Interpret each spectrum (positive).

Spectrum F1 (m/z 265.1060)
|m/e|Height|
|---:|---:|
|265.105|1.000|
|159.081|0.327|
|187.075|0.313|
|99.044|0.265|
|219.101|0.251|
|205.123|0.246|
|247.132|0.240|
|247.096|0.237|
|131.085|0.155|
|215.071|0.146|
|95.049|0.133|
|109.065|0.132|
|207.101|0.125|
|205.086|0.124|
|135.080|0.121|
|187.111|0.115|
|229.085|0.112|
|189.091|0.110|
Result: The ion is C14H17O5+. Estimated probability 0.93. Elutes at 147 s.
Peaks:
  95.049 C6H7O+
  99.044 C5H7O2+
  109.065 C7H9O+
  131.085 C10H11+
  159.081 C11H11O+
  187.075 C12H11O2+ (C2H6O3 lost)
  187.111 C13H15O+ (CH2O4 lost)
  189.091 C12H13O2+ (C2H4O3 lost)
  205.086 C12H13O3+ (C2H4O2 lost)
  207.101 C12H15O3+ (C2H2O2 lost)
  215.071 C13H11O3+ (CH6O2 lost)
  219.101 C13H15O3+ (CH2O2 lost)
  229.085 C14H13O3+ (2 H2O lost)
  247.096 C14H15O4+ (H2O lost)
  265.105 precursor

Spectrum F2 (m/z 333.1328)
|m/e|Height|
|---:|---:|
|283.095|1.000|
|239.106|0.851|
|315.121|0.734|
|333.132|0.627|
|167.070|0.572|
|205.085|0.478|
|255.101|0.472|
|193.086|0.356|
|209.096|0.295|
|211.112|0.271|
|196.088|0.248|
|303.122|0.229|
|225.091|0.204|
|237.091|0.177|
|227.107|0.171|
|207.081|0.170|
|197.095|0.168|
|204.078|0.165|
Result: The ion is C18H21O6+. Estimated probability 0.98. Elutes at 143 s.
Peaks:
  167.070 C9H11O3+
  193.086 C11H13O3+
  196.088 C14H12O+•
  197.095 C14H13O+
  204.078 C12H12O3+•
  205.085 C12H13O3+
  207.081 C15H11O+
  209.096 C15H13O+
  211.112 C15H15O+
  225.091 C15H13O2+
  227.107 C15H15O2+
  237.091 C16H13O2+ (C2H8O4 lost)
  239.106 C16H15O2+ (C2H6O4 lost)
  255.101 C16H15O3+ (C2H6O3 lost)
  283.095 C17H15O4+ (CH6O2 lost)
  303.122 C17H19O5+ (CH2O lost)
  333.132 precursor

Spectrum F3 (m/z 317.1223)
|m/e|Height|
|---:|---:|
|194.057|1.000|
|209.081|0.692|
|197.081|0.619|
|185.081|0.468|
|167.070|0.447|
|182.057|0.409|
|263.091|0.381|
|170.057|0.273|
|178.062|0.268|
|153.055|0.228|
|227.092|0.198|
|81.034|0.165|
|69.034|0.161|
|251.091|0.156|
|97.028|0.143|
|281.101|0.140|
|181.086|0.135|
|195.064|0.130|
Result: Ion C14H21O8+, likely [M+H]+ of C14H20O8; structure open. Estimated probability 0.97. Elutes at 130 s.
Peaks:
  69.034 C4H5O+
  81.034 C5H5O+
  97.028 C5H5O2+
  153.055 C8H9O3+
  167.070 C9H11O3+
  170.057 C8H10O4+•
  178.062 C10H10O3+•
  181.086 C10H13O3+
  182.057 C9H10O4+•
  185.081 C9H13O4+
  194.057 C10H10O4+•
  195.064 C10H11O4+
  197.081 C10H13O4+
  209.081 C11H13O4+
  227.092 C11H15O5+ (C3H6O3 lost)
  251.091 C13H15O5+ (CH6O3 lost)
  263.091 C14H15O5+ (3 H2O lost)
  281.101 C14H17O6+ (2 H2O lost)

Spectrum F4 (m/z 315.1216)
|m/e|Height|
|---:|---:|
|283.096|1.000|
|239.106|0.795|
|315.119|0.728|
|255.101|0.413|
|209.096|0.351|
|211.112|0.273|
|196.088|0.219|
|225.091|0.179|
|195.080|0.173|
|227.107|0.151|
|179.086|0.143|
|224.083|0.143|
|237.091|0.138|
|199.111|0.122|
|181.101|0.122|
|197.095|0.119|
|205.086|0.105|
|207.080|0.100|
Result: Unknown. Elutes at 142 s.

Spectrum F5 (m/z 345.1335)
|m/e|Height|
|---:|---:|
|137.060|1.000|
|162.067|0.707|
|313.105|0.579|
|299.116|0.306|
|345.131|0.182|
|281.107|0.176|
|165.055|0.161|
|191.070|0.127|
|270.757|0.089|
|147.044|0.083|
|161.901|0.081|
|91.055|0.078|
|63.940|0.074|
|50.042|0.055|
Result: No annotation. Elutes at 146 s.

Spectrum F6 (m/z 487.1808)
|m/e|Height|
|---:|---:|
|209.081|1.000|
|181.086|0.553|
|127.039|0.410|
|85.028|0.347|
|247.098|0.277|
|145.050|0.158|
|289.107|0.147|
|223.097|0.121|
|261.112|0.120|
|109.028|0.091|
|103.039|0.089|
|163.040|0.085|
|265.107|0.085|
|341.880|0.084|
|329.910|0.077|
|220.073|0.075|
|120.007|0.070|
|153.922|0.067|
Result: The ion is C22H31O12+. Estimated probability 0.99. Elutes at 148 s.
Peaks:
  85.028 C4H5O2+
  103.039 C4H7O3+
  109.028 C6H5O2+
  127.039 C6H7O3+
  145.050 C6H9O4+
  163.040 C9H7O3+
  181.086 C10H13O3+
  209.081 C11H13O4+
  223.097 C12H15O4+
  261.112 C15H17O4+
  265.107 C14H17O5+
  289.107 C16H17O5+

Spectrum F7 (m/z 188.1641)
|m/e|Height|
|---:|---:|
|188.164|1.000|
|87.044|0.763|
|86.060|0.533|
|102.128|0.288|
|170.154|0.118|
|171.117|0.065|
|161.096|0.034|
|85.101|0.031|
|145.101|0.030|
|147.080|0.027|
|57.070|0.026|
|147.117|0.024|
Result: Ion C10H22NO2+, likely [M+H]+ of C10H21NO2; structure open. Class: Carboxylic acids and derivatives. Estimated probability 0.99. Elutes at 140 s.
Candidates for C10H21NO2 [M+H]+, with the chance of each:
  4-(hexylamino)butanoic acid, CCCCCCNCCCC(=O)O 48%
  something else 52%
Peaks:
  85.101 C6H13+
  86.060 C4H8NO+
  87.044 C4H7O2+
  102.128 C6H16N+ (C4H6O2 lost)
  170.154 C10H20NO+ (H2O lost)
  188.164 precursor

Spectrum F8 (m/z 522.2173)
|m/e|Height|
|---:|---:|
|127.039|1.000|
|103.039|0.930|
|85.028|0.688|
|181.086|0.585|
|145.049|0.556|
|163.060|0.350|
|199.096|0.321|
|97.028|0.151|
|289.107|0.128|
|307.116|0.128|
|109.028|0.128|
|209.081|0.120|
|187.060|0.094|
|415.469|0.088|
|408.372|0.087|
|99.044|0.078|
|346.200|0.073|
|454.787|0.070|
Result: Ion C22H36NO13+, likely [M+NH4]+ of C22H32O13; structure open. Estimated probability 0.97. Elutes at 147 s.
Peaks:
  85.028 C4H5O2+
  97.028 C5H5O2+
  99.044 C5H7O2+
  103.039 C4H7O3+
  109.028 C6H5O2+
  127.039 C6H7O3+
  145.049 C6H9O4+
  163.060 C6H11O5+
  181.086 C10H13O3+
  187.060 C8H11O5+
  199.096 C10H15O4+
  209.081 C11H13O4+
  346.200 C20H28NO4+

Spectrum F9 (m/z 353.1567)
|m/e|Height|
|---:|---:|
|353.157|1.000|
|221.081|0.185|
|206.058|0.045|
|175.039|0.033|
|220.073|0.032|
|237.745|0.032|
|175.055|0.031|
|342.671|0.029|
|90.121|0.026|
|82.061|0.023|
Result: Not annotated. Elutes at 133 s.

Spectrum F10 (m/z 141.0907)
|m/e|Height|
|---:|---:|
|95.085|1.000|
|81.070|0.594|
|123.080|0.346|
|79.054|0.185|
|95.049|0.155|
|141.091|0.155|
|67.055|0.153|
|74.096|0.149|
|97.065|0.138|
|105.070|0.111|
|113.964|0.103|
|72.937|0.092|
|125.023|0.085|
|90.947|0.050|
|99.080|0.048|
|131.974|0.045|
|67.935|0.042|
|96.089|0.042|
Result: The ion is C8H13O2+. Estimated probability 1.00. Elutes at 143 s.
Peaks:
  67.055 C5H7+ (C3H6O2 lost)
  79.054 C6H7+ (C2H6O2 lost)
  81.070 C6H9+ (C2H4O2 lost)
  95.049 C6H7O+ (C2H6O lost)
  95.085 C7H11+ (CH2O2 lost)
  97.065 C6H9O+ (C2H4O lost)
  99.080 C6H11O+ (C2H2O lost)
  105.070 C8H9+ (2 H2O lost)
  141.091 precursor

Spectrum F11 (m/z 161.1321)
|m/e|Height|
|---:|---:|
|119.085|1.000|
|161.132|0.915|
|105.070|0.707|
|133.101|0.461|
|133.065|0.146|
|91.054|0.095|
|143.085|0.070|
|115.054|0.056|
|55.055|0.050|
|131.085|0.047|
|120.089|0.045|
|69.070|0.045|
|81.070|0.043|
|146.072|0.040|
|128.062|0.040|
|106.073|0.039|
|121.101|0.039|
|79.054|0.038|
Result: The ion is C12H17+. Estimated probability 1.00. Elutes at 144 s.
Candidates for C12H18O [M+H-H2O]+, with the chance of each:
  1-ethenyl-2-methyl-5-prop-1-en-2-ylcyclohex-2-en-1-ol, C=CC1(O)CC(C(=C)C)CC=C1C 6%
  3-(6,6-dimethyl-2-bicyclo[3.1.1]hept-2-enyl)prop-2-en-1-ol, CC1(C)C2CC=C(C=CCO)C1C2 4%
  something else 90%
Peaks:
  55.055 C4H7+
  69.070 C5H9+ (C7H8 lost)
  81.070 C6H9+ (C6H8 lost)
  91.054 C7H7+ (C5H10 lost)
  105.070 C8H9+ (C4H8 lost)
  119.085 C9H11+ (C3H6 lost)
  131.085 C10H11+ (C2H6 lost)
  133.101 C10H13+ (C2H4 lost)
  161.132 precursor

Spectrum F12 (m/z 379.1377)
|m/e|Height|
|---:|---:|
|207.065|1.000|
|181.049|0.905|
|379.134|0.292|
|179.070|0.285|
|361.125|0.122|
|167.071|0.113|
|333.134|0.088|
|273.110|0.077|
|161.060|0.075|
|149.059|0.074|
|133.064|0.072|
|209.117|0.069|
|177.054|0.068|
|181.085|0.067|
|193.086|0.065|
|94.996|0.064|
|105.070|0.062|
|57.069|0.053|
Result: Ion C19H23O8+, likely [M+H]+ of C19H22O8; structure open. Estimated probability 0.93. Elutes at 148 s.
Candidates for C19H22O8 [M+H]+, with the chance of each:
  COc1cc(C(=O)C(CO)c2cc(OC)c(O)c(OC)c2)cc(OC)c1O 9%
  COc1cc(C(=O)C(CO)Oc2c(OC)cccc2OC)cc(OC)c1O 7%
  something else 84%
Peaks:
  105.070 C8H9+
  133.064 C9H9O+
  149.059 C9H9O2+
  161.060 C10H9O2+
  167.071 C9H11O3+
  177.054 C10H9O3+
  179.070 C10H11O3+
  181.049 C9H9O4+
  181.085 C10H13O3+
  193.086 C11H13O3+
  207.065 C11H11O4+
  209.117 C12H17O3+
  333.134 C18H21O6+ (CH2O2 lost)
  379.134 precursor

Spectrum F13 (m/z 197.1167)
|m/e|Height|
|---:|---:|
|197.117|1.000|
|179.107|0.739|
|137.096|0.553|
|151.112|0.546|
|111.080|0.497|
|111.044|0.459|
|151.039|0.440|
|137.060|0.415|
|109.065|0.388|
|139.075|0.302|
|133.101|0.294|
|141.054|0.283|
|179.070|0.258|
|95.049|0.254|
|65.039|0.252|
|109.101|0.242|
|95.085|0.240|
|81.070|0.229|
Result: The ion is C11H17O3+. Estimated probability 0.99. Elutes at 145 s.
Peaks:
  65.039 C5H5+
  81.070 C6H9+
  95.049 C6H7O+
  95.085 C7H11+
  109.065 C7H9O+ (C4H8O2 lost)
  109.101 C8H13+ (C3H4O3 lost)
  111.044 C6H7O2+ (C5H10O lost)
  111.080 C7H11O+ (C4H6O2 lost)
  133.101 C10H13+ (CH2O2 + H2O lost)
  137.060 C8H9O2+ (C3H8O lost)
  137.096 C9H13O+ (C2H4O2 lost)
  139.075 C8H11O2+ (C3H6O lost)
  141.054 C7H9O3+ (C4H8 lost)
  151.112 C10H15O+ (CH2O2 lost)
  179.107 C11H15O2+ (H2O lost)
  197.117 precursor

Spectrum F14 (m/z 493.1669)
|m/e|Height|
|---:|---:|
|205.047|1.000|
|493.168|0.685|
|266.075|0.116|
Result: Ion C22H30NaO11+, likely [M+Na]+ of C22H30O11; structure open. Estimated probability 0.95. Elutes at 144 s.
Candidates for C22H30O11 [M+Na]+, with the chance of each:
  COc1cc(C(O)C(CO)Oc2c(OC)cc(C(O)C(O)CO)cc2OC)cc(OC)c1O (in silico) 18%
  something else 82%
Peaks:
  205.047 C9H10NaO4+
  493.168 precursor

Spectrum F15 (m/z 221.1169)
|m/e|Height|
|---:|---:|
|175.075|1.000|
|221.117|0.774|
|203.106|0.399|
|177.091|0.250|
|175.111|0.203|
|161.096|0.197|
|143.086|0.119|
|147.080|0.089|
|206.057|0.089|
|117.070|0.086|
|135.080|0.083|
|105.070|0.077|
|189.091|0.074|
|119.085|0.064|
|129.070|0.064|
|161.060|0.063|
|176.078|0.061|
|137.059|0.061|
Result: The ion is C13H17O3+. Estimated probability 1.00. Elutes at 137 s.
Peaks:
  105.070 C8H9+
  117.070 C9H9+
  119.085 C9H11+
  129.070 C10H9+ (C3H8O3 lost)
  137.059 C8H9O2+ (C5H8O lost)
  143.086 C11H11+ (C2H6O3 lost)
  147.080 C10H11O+ (C3H6O2 lost)
  161.060 C10H9O2+ (C3H8O lost)
  161.096 C11H13O+ (C2H4O2 lost)
  175.075 C11H11O2+ (C2H6O lost)
  175.111 C12H15O+ (CH2O2 lost)
  177.091 C11H13O2+ (C2H4O lost)
  189.091 C12H13O2+ (CH4O lost)
  203.106 C13H15O2+ (H2O lost)
  221.117 precursor

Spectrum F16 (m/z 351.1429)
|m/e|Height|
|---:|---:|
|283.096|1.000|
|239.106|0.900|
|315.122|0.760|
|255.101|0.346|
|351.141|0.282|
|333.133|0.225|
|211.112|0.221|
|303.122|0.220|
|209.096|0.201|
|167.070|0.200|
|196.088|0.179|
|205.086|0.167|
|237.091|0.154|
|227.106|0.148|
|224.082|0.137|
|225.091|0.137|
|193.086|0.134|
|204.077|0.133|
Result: The ion is C18H23O7+. Another ion of the same compound would help confirm this. Estimated probability 0.92. Elutes at 142 s.
Peaks:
  167.070 C9H11O3+
  193.086 C11H13O3+
  196.088 C14H12O+•
  204.077 C12H12O3+•
  205.086 C12H13O3+
  209.096 C15H13O+
  211.112 C15H15O+
  224.082 C15H12O2+•
  225.091 C15H13O2+
  227.106 C15H15O2+
  237.091 C16H13O2+
  239.106 C16H15O2+
  255.101 C16H15O3+ (C2H8O4 lost)
  283.096 C17H15O4+ (CH8O3 lost)
  303.122 C17H19O5+ (CH4O2 lost)
  315.122 C18H19O5+ (2 H2O lost)
  333.133 C18H21O6+ (H2O lost)
  351.141 precursor

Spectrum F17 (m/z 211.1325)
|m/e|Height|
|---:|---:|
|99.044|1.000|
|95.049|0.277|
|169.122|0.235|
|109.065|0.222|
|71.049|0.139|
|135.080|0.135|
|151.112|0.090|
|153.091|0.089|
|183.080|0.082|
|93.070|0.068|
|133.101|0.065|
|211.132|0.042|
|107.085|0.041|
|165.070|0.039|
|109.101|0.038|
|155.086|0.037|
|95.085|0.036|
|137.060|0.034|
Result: The ion is C12H19O3+. Estimated probability 1.00. Elutes at 137 s.
Peaks:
  71.049 C4H7O+
  93.070 C7H9+
  95.049 C6H7O+
  99.044 C5H7O2+
  107.085 C8H11+
  109.065 C7H9O+
  133.101 C10H13+ (C2H6O3 lost)
  151.112 C10H15O+ (C2H4O2 lost)
  153.091 C9H13O2+ (C3H6O lost)
  169.122 C10H17O2+ (C2H2O lost)
  211.132 precursor

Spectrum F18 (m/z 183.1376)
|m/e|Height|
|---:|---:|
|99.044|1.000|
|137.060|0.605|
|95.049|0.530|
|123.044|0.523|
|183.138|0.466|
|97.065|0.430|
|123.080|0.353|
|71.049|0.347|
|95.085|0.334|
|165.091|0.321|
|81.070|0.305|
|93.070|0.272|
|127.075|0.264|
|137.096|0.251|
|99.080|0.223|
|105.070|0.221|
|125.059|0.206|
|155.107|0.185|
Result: The ion is C11H19O2+. Estimated probability 1.00. Elutes at 140 s.
Peaks:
  71.049 C4H7O+
  81.070 C6H9+
  93.070 C7H9+ (C4H10O2 lost)
  95.049 C6H7O+ (C5H12O lost)
  95.085 C7H11+ (C4H8O2 lost)
  97.065 C6H9O+ (C5H10O lost)
  99.044 C5H7O2+ (C6H12 lost)
  99.080 C6H11O+ (C5H8O lost)
  105.070 C8H9+ (C3H10O2 lost)
  125.059 C7H9O2+ (C4H10 lost)
  127.075 C7H11O2+ (C4H8 lost)
  137.096 C9H13O+ (C2H6O lost)
  155.107 C9H15O2+ (C2H4 lost)
  183.138 precursor

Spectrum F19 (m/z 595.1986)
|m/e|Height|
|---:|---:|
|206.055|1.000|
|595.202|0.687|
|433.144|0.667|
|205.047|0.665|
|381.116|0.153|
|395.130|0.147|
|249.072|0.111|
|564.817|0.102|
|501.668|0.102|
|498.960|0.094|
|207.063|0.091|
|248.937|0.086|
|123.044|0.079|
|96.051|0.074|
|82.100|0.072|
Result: Ion C26H36NaO14+, likely [M+Na]+ of C26H36O14; structure open. Class: Lignan glycosides. Estimated probability 0.97. Elutes at 147 s.
Candidates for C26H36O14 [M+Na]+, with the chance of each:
  COc1cc(CO)cc(OC)c1OC(CO)C(O)c1cc(OC)c(OC2OC(CO)C(O)C(O)C2O)c(OC)c1 (in silico) 20%
  something else 80%
Peaks:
  123.044 C7H7O2+
  205.047 C9H10NaO4+
  206.055 C9H11NaO4+•
  207.063 C9H12NaO4+
  248.937 C2HO14+
  249.072 C11H14NaO5+
  395.130 C17H24NaO9+
  595.202 precursor

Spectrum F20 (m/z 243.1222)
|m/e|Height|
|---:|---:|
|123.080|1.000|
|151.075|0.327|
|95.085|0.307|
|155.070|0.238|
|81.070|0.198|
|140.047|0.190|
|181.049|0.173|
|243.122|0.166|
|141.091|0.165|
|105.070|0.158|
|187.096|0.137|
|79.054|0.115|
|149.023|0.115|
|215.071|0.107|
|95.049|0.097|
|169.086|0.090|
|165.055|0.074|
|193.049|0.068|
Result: The ion is C12H19O5+. Estimated probability 0.99. Elutes at 147 s.
Peaks:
  79.054 C6H7+
  81.070 C6H9+
  95.049 C6H7O+
  95.085 C7H11+
  105.070 C8H9+
  140.047 C7H8O3+•
  141.091 C8H13O2+
  151.075 C9H11O2+ (C3H8O3 lost)
  155.070 C8H11O3+ (C4H8O2 lost)
  165.055 C9H9O3+ (C3H10O2 lost)
  169.086 C9H13O3+ (C3H6O2 lost)
  181.049 C9H9O4+ (C3H10O lost)
  187.096 C9H15O4+ (C3H4O lost)
  243.122 precursor

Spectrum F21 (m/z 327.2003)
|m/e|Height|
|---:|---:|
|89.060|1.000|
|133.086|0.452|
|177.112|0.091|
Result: C14H30O8, seen as [M+H]+; assigned to heptaethylene glycol, OCCOCCOCCOCCOCCOCCOCCO. Class: Organooxygen compounds. Estimated probability 0.97. Elutes at 136 s.
Candidates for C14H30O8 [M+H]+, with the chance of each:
  heptaethylene glycol, OCCOCCOCCOCCOCCOCCOCCO 97%
  something else 3%
Peaks:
  89.060 C4H9O2+
  133.086 C6H13O3+
  177.112 C8H17O4+

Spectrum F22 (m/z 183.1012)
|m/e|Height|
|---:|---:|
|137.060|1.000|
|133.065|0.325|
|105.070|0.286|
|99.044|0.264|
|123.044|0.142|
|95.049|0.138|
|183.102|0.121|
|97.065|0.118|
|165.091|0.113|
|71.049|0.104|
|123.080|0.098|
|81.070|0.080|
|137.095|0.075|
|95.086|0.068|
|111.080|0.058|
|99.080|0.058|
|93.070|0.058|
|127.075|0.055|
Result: The ion is C10H15O3+. Estimated probability 1.00. Elutes at 138 s.
Peaks:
  71.049 C4H7O+
  81.070 C6H9+
  93.070 C7H9+ (C3H6O3 lost)
  95.049 C6H7O+ (C4H8O2 lost)
  95.086 C7H11+ (C3H4O3 lost)
  97.065 C6H9O+ (C4H6O2 lost)
  99.044 C5H7O2+ (C5H8O lost)
  99.080 C6H11O+ (C4H4O2 lost)
  105.070 C8H9+ (C2H6O3 lost)
  111.080 C7H11O+ (C3H4O2 lost)
  123.044 C7H7O2+ (C3H8O lost)
  127.075 C7H11O2+ (C3H4O lost)
  133.065 C9H9O+ (CH6O2 lost)
  137.060 C8H9O2+ (C2H6O lost)
  137.095 C9H13O+ (CH2O2 lost)
  165.091 C10H13O2+ (H2O lost)
  183.102 precursor

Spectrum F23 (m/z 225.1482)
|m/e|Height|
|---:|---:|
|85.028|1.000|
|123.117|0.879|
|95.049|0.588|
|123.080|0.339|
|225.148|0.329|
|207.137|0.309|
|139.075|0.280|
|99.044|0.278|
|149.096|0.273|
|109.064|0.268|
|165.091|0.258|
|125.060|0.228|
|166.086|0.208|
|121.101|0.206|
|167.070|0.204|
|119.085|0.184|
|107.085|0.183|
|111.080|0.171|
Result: The ion is C13H21O3+. Estimated probability 1.00. Elutes at 138 s.
Peaks:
  85.028 C4H5O2+
  95.049 C6H7O+
  99.044 C5H7O2+
  107.085 C8H11+
  109.064 C7H9O+
  111.080 C7H11O+
  119.085 C9H11+
  123.117 C9H15+
  125.060 C7H9O2+
  139.075 C8H11O2+ (C5H10O lost)
  149.096 C10H13O+ (C3H8O2 lost)
  165.091 C10H13O2+ (C3H8O lost)
  167.070 C9H11O3+ (C4H10 lost)
  207.137 C13H19O2+ (H2O lost)
  225.148 precursor

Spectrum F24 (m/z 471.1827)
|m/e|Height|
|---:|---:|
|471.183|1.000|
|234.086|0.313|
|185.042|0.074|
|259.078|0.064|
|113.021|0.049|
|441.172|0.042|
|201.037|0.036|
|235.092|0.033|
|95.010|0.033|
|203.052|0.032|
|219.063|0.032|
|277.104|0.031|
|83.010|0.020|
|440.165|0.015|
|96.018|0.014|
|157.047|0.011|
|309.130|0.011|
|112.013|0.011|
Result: Ion C20H32NaO11+, likely [M+Na]+ of C20H32O11; structure open. Class: Benzene and substituted derivatives. Estimated probability 1.00. Elutes at 149 s.
Candidates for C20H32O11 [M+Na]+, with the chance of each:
  COc1cc(CCCO)cc(OC)c1OC(CO)COC1OC(CO)C(O)C(O)C1O (in silico) 19%
  COc1cc(OC(CO)COC2OC(CO)C(O)C(O)C2O)c(OC)cc1CCCO 13%
  something else 68%
Peaks:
  83.010 C2H4NaO2+
  95.010 C3H4NaO2+
  113.021 C3H6NaO3+
  185.042 C6H10NaO5+
  201.037 C6H10NaO6+
  203.052 C6H12NaO6+
  219.063 C10H12NaO4+
  234.086 C11H15NaO4+•
  259.078 C9H16NaO7+
  277.104 C13H18NaO5+
  441.172 C19H30NaO10+ (CH2O lost)
  471.183 precursor

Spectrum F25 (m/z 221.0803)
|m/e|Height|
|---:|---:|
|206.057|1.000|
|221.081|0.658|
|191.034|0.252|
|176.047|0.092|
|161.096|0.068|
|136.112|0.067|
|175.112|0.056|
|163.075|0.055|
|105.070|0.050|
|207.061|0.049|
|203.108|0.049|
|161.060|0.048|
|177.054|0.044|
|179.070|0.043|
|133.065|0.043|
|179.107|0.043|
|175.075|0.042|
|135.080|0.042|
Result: The ion is C12H13O4+. Estimated probability 1.00. Elutes at 130 s.
Peaks:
  105.070 C8H9+
  133.065 C9H9O+ (C3H4O3 lost)
  161.060 C10H9O2+ (C2H4O2 lost)
  163.075 C10H11O2+ (C2H2O2 lost)
  175.075 C11H11O2+ (CH2O2 lost)
  177.054 C10H9O3+ (C2H4O lost)
  179.070 C10H11O3+ (C2H2O lost)
  191.034 C10H7O4+ (C2H6 lost)
  206.057 C11H10O4+•
  221.081 precursor

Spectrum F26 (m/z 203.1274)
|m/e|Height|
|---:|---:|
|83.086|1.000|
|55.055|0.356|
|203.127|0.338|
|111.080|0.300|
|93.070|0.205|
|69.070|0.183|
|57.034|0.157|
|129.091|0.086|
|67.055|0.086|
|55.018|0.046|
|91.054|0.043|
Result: The ion is C10H19O4+. Estimated probability 1.00. Elutes at 128 s.
Candidates, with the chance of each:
  O=C(CCCCCCO)OCC(O)CO as [M+H-H2O]+ (in silico) 11%
  2,3-dihydroxypropyl hept-4-enoate, CCC=CCCC(=O)OCC(O)CO as [M+H]+ 4%
  something else 85%
Peaks:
  55.018 C3H3O+
  55.055 C4H7+
  57.034 C3H5O+
  67.055 C5H7+
  69.070 C5H9+
  83.086 C6H11+
  91.054 C7H7+
  93.070 C7H9+
  111.080 C7H11O+ (C3H8O3 lost)
  129.091 C7H13O2+ (C3H6O2 lost)
  203.127 precursor

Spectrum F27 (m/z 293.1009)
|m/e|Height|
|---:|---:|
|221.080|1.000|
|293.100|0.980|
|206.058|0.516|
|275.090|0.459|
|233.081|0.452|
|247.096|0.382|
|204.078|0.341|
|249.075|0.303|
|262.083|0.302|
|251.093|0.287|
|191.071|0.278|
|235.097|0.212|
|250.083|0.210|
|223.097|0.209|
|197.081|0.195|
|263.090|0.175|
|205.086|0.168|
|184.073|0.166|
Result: C15H17O6+ fits the precursor and fragments; [M+H]+ of C15H16O6. Structure not assigned. Elutes at 131 s.
Peaks:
  184.073 C9H12O4+•
  191.071 C11H11O3+
  197.081 C10H13O4+ (C5H4O2 lost)
  204.078 C12H12O3+•
  205.086 C12H13O3+ (C3H4O3 lost)
  206.058 C11H10O4+•
  221.080 C12H13O4+ (C3H4O2 lost)
  223.097 C12H15O4+ (C3H2O2 lost)
  233.081 C13H13O4+ (C2H4O2 lost)
  235.097 C13H15O4+ (C2H2O2 lost)
  247.096 C14H15O4+ (CH2O2 lost)
  249.075 C13H13O5+ (C2H4O lost)
  250.083 C13H14O5+•
  262.083 C14H14O5+•
  263.090 C14H15O5+ (CH2O lost)
  275.090 C15H15O5+ (H2O lost)
  293.100 precursor

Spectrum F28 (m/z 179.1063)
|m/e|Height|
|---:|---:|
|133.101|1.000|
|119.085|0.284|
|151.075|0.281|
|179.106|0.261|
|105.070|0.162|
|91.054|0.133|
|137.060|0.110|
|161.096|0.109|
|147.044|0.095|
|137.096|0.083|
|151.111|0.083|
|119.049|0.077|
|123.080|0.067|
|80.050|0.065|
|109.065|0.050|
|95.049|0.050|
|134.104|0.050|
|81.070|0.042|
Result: Ion C11H15O2+, likely [M+H]+ of C11H14O2; structure open. Estimated probability 0.75. Elutes at 140 s.
Candidates, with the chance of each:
  Loliolide, CC1(C)CC(O)CC2(C)OC(=O)C=C12 as [M+H-H2O]+ 19%
  4a,7-dimethyl-6,8a-dihydro-5H-chromen-2-one, CC1=CC2OC(=O)C=CC2(C)CC1 as [M+H]+ 4%
  something else 77%
Peaks:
  81.070 C6H9+ (C5H6O2 lost)
  91.054 C7H7+ (C4H8O2 lost)
  95.049 C6H7O+ (C5H8O lost)
  105.070 C8H9+ (C3H6O2 lost)
  109.065 C7H9O+ (C4H6O lost)
  119.049 C8H7O+ (C3H8O lost)
  119.085 C9H11+ (C2H4O2 lost)
  133.101 C10H13+ (CH2O2 lost)
  137.060 C8H9O2+ (C3H6 lost)
  137.096 C9H13O+ (C2H2O lost)
  151.075 C9H11O2+ (C2H4 lost)
  151.111 C10H15O+ (CO lost)
  161.096 C11H13O+ (H2O lost)
  179.106 precursor

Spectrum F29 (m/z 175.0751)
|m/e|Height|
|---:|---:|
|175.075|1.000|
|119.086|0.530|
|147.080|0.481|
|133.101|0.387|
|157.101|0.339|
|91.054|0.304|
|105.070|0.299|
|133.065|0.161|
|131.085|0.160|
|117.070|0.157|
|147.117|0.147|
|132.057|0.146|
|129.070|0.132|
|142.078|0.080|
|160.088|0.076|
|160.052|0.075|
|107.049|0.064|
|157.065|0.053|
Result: The ion is C11H11O2+. Estimated probability 0.99. Elutes at 139 s.
Peaks:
  91.054 C7H7+ (C4H4O2 lost)
  105.070 C8H9+ (C3H2O2 lost)
  107.049 C7H7O+ (C4H4O lost)
  117.070 C9H9+ (C2H2O2 lost)
  119.086 C9H11+ (C2O2 lost)
  129.070 C10H9+ (CH2O2 lost)
  131.085 C10H11+ (CO2 lost)
  132.057 C9H8O+•
  133.065 C9H9O+ (C2H2O lost)
  147.080 C10H11O+ (CO lost)
  157.065 C11H9O+ (H2O lost)
  160.052 C10H8O2+•
  175.075 precursor

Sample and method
Source: Homo sapiens
Instrument: Q Exactive
Sample: treatment: sleep restriction/sleep loss; time: visit 1; material: stool; method: C18 reverse phase, positive mode, Q Exactive; extract: ethanol-water (9:1)
Project: ONR Primary - Stool
